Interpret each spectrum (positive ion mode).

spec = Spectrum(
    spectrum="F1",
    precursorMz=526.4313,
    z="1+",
    ions={89.0596: 100.0, 106.1383: 6.6, 133.0857: 89.1, 177.1124: 26.3, 202.7596: 6.2, 280.7626: 6.2, 282.8896: 7.8, 283.1767: 7.5, 327.1999: (34.4, "C14H31O8+ loss of C13H29N")}
)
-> Likely formula C27H56O8 ([M+NH4]+, ion C27H60NO8+). (p = 0.98). RT = 22.5 min CE 30.
Possible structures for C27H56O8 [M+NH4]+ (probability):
  CCCCCCCCCCCCCOCCOCCOCCOCCOCCOCCOCCO, p=0.19
  CCCCCCCCCCCC(C)OCCOCCOCCOCCOCCOCCOCCO (in silico), p=0.10
  other, p=0.71

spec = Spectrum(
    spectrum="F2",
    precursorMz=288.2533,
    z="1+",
    ions={70.0651: (2.8, "C4H8N+"), 88.0755: (47.5, "C4H10NO+"), 106.0860: (100.0, "C4H12NO2+ loss of C12H22O"), 227.2003: (25.1, "C14H27O2+ loss of C2H7NO"), 270.2423: (4.3, "C16H32NO2+ loss of H2O"), 288.2532: (17.6, "C16H34NO3+ precursor")}
)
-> Neutral formula C16H33NO3 ([M+H]+); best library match Lauryl diethanolamide, SMILES OCCN(CCO)C(=O)CCCCCCCCCCC. Chain, branch and double-bond positions are not determined. RT = 22.4 min CE 30.

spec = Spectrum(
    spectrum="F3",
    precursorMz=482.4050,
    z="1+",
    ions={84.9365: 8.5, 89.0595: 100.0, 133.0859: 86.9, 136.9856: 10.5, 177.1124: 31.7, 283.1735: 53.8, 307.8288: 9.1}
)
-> Likely formula C25H52O7 ([M+NH4]+, ion C25H56NO7+). (p = 0.93). RT = 22.5 min CE 30.
Possible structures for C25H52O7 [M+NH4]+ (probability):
  CCCCCCCCCCCCCOCCOCCOCCOCCOCCOCCO, p=0.28
  CCCCCCCCCCCC(C)OCCOCCOCCOCCOCCOCCO (in silico), p=0.06
  other, p=0.66

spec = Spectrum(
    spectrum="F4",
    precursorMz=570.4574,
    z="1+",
    ions={87.0439: (4.6, "C4H7O2+"), 89.0595: (90.6, "C4H9O2+"), 107.0698: 2.3, 131.0701: 2.3, 133.0857: (100.0, "C6H13O3+"), 149.1165: 2.3, 177.1120: (29.3, "C8H17O4+"), 221.1386: 3.2, 283.1737: 3.7, 327.2003: 3.7, 371.2271: (21.8, "C16H35O9+ loss of C13H29N")}
)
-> Likely formula C29H60O9 ([M+NH4]+, ion C29H64NO9+). Likely class: Organooxygen compounds. (p = 0.96). RT = 22.5 min CE 30.
Possible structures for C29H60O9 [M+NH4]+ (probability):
  CCCCCCCCCCCC(C)OCCOCCOCCOCCOCCOCCOCCOCCO, p=0.26
  CCCCCCCCCCCCCOCCOCCOCCOCCOCCOCCOCCOCCO, p=0.14
  CCCCCCCCCCC(CC)OCCOCCOCCOCCOCCOCCOCCOCCO (in silico), p=0.04
  CCCCCCC(CCCCCC)OCCOCCOCCOCCOCCOCCOCCOCCO (in silico), p=0.03
  other, p=0.53

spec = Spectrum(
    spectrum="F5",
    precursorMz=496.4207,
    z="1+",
    ions={59.0492: 2.1, 71.0856: 2.2, 88.1121: 9.5, 89.0595: 95.2, 102.1273: 5.4, 107.0701: 3.7, 133.0858: 100.0, 149.1174: 2.6, 151.0965: 2.6, 177.1119: 32.2, 195.1222: (7.3, "C8H19O5+"), 221.1398: 2.1, 239.1492: (7.6, "C10H23O6+"), 283.1750: (57.5, "C12H27O7+")}
)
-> Likely formula C26H54O7 ([M+NH4]+, ion C26H58NO7+). (p = 0.91). RT = 22.4 min CE 30.
Possible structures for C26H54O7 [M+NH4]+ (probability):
  3,6,9,12,15,18-Hexaoxadotriacontan-1-ol, CCCCCCCCCCCCCCOCCOCCOCCOCCOCCOCCO, p=0.30
  CCCCCCCCCCCCC(C)OCCOCCOCCOCCOCCOCCO (in silico), p=0.07
  other, p=0.63

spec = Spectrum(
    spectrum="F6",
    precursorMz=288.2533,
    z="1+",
    ions={88.0755: (39.3, "C4H10NO+"), 106.0861: (100.0, "C4H12NO2+ loss of C12H22O"), 127.1621: 4.8, 147.8861: 4.4, 227.1996: (22.7, "C14H27O2+ loss of C2H7NO"), 270.2435: 6.9, 288.2522: (17.6, "C16H34NO3+ precursor")}
)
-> Lauryl diethanolamide, CCCCCCCCCCCC(=O)N(CCO)CCO or a close isomer (C16H33NO3, [M+H]+). (p = 0.99). RT = 22.5 min CE 30.
Possible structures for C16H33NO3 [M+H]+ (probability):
  Lauryl diethanolamide, CCCCCCCCCCCC(=O)N(CCO)CCO, p=0.16
  other, p=0.84

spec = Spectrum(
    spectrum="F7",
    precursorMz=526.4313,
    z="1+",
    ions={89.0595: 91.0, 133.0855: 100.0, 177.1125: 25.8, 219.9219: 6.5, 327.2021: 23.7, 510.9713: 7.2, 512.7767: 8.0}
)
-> Likely formula C27H56O8 ([M+NH4]+, ion C27H60NO8+). (p = 0.97). RT = 22.4 min CE 30.
Possible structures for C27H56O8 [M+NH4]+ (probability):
  CCCCCCCCCCCCCOCCOCCOCCOCCOCCOCCOCCO, p=0.19
  CCCCCCCCCCCC(C)OCCOCCOCCOCCOCCOCCOCCO (in silico), p=0.10
  other, p=0.71

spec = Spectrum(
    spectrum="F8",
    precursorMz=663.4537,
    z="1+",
    ions={119.8977: 4.4, 121.1072: 5.0, 134.0321: 5.4, 190.1765: 4.6, 285.1793: 5.0, 323.8256: 5.4, 383.1372: 5.7, 439.2023: (28.4, "C26H32O4P+"), 495.2647: (100.0, "C30H40O4P+ loss of C12H24"), 495.3468: 7.8, 496.2714: 7.4, 548.8297: 5.2, 551.3301: 57.2, 607.3949: 20.8, 658.9999: 5.2, 663.4559: (8.0, "C42H64O4P+ precursor")}
)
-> [M+H]+, C42H63O4P, CC(C)(C)c1ccc(OP(=O)(Oc2ccc(C(C)(C)C)cc2C(C)(C)C)Oc2ccc(C(C)(C)C)cc2C(C)(C)C)c(C(C)(C)C)c1, Tris(2,4-di-tert-butylphenyl)phosphate [level 2]. RT = 22.5 min CE 30.

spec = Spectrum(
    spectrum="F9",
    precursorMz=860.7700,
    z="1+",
    ions={95.0854: (18.4, "C7H11+"), 98.9906: 13.1, 135.1172: (14.5, "C10H15+"), 261.2904: 14.8, 506.6644: 12.4, 561.4813: 13.8, 575.5021: (100.0, "C37H67O4+")}
)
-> [M+NH4]+ of TG 51:3, C54H98O6 (rule-based lipid annotation). RT = 22.5 min CE 30.

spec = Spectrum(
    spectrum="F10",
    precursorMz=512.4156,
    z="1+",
    ions={58.9301: 12.2, 75.0819: 11.1, 89.0596: (100.0, "C4H9O2+"), 133.0854: (95.0, "C6H13O3+"), 169.9701: 10.5, 177.1125: (19.2, "C8H17O4+"), 256.2627: (14.9, "C16H34NO+"), 266.0773: 10.0, 327.2016: (32.9, "C14H31O8+ loss of C12H27N")}
)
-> Likely formula C26H54O8 ([M+NH4]+, ion C26H58NO8+). (p = 0.94). RT = 22.4 min CE 30.
Possible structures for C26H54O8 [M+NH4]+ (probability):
  Dodecylheptaglycol, CCCCCCCCCCCCOCCOCCOCCOCCOCCOCCOCCO, p=0.30
  CCCCCCCCCCC(C)OCCOCCOCCOCCOCCOCCOCCO (in silico), p=0.05
  other, p=0.65

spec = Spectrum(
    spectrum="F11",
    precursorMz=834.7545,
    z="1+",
    ions={95.0851: (41.6, "C7H11+"), 354.8018: 31.9, 549.4871: (100.0, "C35H65O4+"), 575.5104: 52.7}
)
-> The ion is C52H100NO6+. Likely class: Glycerolipids. (p = 0.98). RT = 22.4 min CE 30.

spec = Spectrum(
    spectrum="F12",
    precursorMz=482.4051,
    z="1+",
    ions={89.0594: 100.0, 133.0857: 85.5, 177.1130: 33.3, 283.1748: (60.8, "C12H27O7+ loss of C13H29N"), 306.8376: 10.5, 429.1040: 11.3, 432.8958: 11.8}
)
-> Likely formula C25H52O7 ([M+NH4]+, ion C25H56NO7+). Likely class: Organooxygen compounds. (p = 0.93). RT = 22.4 min CE 30.
Possible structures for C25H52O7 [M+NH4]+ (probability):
  CCCCCCCCCCCCCOCCOCCOCCOCCOCCOCCO, p=0.28
  CCCCCCCCCCCC(C)OCCOCCOCCOCCOCCOCCO (in silico), p=0.06
  other, p=0.66

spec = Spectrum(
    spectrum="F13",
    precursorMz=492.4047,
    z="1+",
    ions={60.0807: 2.8, 102.1275: (100.0, "C6H16N+"), 103.1308: 2.3}
)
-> Tentative composition C30H54NO4+. (p = 0.75). RT = 22.5 min CE 30.

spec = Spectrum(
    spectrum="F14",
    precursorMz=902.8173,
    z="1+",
    ions={149.1328: (25.6, "C11H17+"), 589.5225: 81.0, 603.5338: (100.0, "C39H71O4+"), 617.5515: 83.4, 859.0244: 32.1}
)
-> Level 3: TG 54:3 | C57H104O6 | [M+NH4]+. RT = 22.5 min CE 30.

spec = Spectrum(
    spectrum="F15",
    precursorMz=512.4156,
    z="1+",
    ions={88.1116: 12.0, 89.0595: (100.0, "C4H9O2+"), 133.0858: (96.9, "C6H13O3+"), 177.1117: (37.5, "C8H17O4+"), 327.2006: (42.3, "C14H31O8+ loss of C12H27N")}
)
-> Likely formula C26H54O8 ([M+NH4]+, ion C26H58NO8+). (p = 0.96). RT = 22.5 min CE 30.
Possible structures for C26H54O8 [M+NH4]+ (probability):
  Dodecylheptaglycol, CCCCCCCCCCCCOCCOCCOCCOCCOCCOCCOCCO, p=0.30
  CCCCCCCCCCC(C)OCCOCCOCCOCCOCCOCCOCCO (in silico), p=0.05
  other, p=0.65

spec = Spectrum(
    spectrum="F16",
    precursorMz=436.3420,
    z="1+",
    ions={57.0697: (8.5, "C4H9+"), 71.0854: (15.3, "C5H11+"), 88.1120: 2.5, 113.1321: 2.0, 149.0231: (100.0, "C8H5O3+"), 167.0337: (23.5, "C8H7O4+")}
)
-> Likely formula C26H42O4 ([M+NH4]+, ion C26H46NO4+). (p = 0.97). RT = 22.4 min CE 30.

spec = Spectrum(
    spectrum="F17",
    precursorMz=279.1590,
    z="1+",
    ions={57.0698: (4.6, "C4H9+"), 71.0854: 2.8, 149.0231: (100.0, "C8H5O3+ loss of C8H18O"), 167.0339: 2.7, 191.0700: 2.1, 209.0808: 3.0}
)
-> The ion is C16H23O4+. Likely class: Benzene and substituted derivatives. (p = 1.00). RT = 22.4 min CE 30.

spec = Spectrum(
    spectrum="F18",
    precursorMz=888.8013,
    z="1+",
    ions={268.1743: (20.4, "C11H26NO6+"), 531.6790: 21.6, 538.4982: 22.1, 570.9302: 20.6, 575.5057: 31.1, 589.5165: (48.8, "C38H69O4+"), 603.5350: (100.0, "C39H71O4+"), 732.8720: 20.9}
)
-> The ion is C56H106NO6+. (p = 0.98). RT = 22.5 min CE 30.

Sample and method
Sample origin: Caenorhabditis elegans
Mass spectrometer: Thermo Orbitrap ID-X Tribrid
Time: day 1 adult
Genotype: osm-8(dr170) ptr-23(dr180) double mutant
Method: positive mode lipidomics, C18
Material: whole worms (day 1 adults)
Medium: NGM plates with OP50, 51 mM NaCl
Sample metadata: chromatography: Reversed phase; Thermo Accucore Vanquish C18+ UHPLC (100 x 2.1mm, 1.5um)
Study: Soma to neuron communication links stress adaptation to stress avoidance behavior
